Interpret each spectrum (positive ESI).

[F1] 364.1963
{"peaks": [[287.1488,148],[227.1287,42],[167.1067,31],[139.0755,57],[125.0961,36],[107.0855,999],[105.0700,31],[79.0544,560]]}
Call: Assigned ions: 287.1488 C14H23O6+, 139.0755 C8H11O2+, 107.0855 C8H11+, 79.0544 C6H7+. Ion C16H30NO8+, likely [M+NH4]+ of C16H26O8; structure open. Likely class: Carboxylic acids and derivatives. RT = 3.6 min.
Ranked candidates for C16H26O8 [M+NH4]+: 3,6,8-triacetyloxyoctyl acetate, CC(=O)OCCC(CCC(CCOC(C)=O)OC(C)=O)OC(C)=O: 20% | [6-acetyloxy-2,5-bis(acetyloxymethyl)hexyl] acetate, CC(=O)OCC(CCC(COC(C)=O)COC(C)=O)COC(C)=O: 8% | 2,7,8-triacetyloxyoctyl acetate, CC(=O)OCC(CCCCC(COC(C)=O)OC(C)=O)OC(C)=O: 4% | (3,5,6-triacetyloxy-2-methylheptyl) acetate, CC(=O)OCC(C)C(CC(OC(C)=O)C(C)OC(C)=O)OC(C)=O: 4% | something else: 64%

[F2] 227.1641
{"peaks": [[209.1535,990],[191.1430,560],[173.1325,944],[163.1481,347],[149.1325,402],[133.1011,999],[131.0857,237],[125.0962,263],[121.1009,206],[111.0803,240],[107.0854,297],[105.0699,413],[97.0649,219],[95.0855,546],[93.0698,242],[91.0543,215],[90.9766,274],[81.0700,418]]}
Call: Fragment formulas: 209.1535 C13H21O2+, 173.1325 C13H17+, 133.1011 C10H13+. Composition C13H23O3+; not identified further. RT = 3.7 min

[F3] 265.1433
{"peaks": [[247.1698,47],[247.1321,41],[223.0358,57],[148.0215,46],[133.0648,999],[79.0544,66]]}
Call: Assigned ions: 133.0648 C9H9O+, 79.0544 C6H7+. Ion C15H21O4+, likely [M+H]+ of C15H20O4; structure open. Likely class: Benzene and substituted derivatives. RT = 3.7 min

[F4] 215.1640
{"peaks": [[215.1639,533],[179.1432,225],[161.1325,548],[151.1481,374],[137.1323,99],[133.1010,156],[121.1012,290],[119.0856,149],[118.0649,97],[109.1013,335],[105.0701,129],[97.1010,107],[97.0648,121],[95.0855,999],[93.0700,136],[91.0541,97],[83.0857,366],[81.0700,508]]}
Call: Assigned ions: 161.1325 C12H17+, 121.1012 C9H13+, 109.1013 C8H13+, 95.0855 C7H11+, 83.0857 C6H11+, 81.0700 C6H9+. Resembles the [M+H]+ spectrum of 3-Hydroxydecanoic acid (CCCCCCCC(O)CC(=O)O, m/z 189.1485); the precursor differs by +C2H2. Likely C12H22O3, observed as [M+H]+. Suggests C2H2 more (two carbons and a double bond). The formula is firmer than the structure. RT = 3.7 min

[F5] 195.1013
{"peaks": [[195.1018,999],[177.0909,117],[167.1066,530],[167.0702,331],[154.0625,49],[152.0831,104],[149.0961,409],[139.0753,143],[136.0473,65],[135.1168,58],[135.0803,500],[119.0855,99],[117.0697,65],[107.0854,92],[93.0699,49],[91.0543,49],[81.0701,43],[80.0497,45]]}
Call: Assigned ions: 167.1066 C10H15O2+, 135.0803 C9H11O+. Ion C11H15O3+, likely [M+H]+ of C11H14O3; structure open. RT = 3.5 min

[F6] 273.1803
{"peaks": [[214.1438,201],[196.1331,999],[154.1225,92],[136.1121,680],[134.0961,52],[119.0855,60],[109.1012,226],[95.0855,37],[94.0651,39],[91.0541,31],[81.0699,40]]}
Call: Fragments: 196.1331 C11H18NO2+, 136.1121 C9H14N+. Ion C13H25N2O4+, likely [M+NH4]+ of C13H21NO4; structure open. RT = 3.6 min

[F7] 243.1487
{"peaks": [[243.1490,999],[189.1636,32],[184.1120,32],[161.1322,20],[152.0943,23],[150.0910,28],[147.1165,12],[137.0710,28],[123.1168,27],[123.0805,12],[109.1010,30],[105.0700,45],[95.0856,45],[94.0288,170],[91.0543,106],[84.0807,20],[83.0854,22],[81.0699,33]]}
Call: Assigned ions: 94.0288 C5H4NO+, 91.0543 C7H7+. Ion C15H19N2O+, likely [M+H]+ of C15H18N2O; structure open. RT = 3.5 min

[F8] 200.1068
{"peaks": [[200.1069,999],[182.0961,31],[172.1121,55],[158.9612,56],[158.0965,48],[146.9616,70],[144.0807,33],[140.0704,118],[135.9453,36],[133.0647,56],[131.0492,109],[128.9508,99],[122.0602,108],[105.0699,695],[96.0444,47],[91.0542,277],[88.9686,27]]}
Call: Fragment formulas: 105.0699 C8H9+, 91.0542 C7H7+. Composition C13H14NO+; not identified further. RT = 3.5 min

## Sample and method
Organism or sample type: Homo sapiens
Mass spectrometer: Q Exactive
Extract: methanol-water (1:1)
Clinical group: no disease reported
Material: tooth powder
Method: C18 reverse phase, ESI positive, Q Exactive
Project: phase2 1000 teeth
Tags: Teeth, Stains
Repository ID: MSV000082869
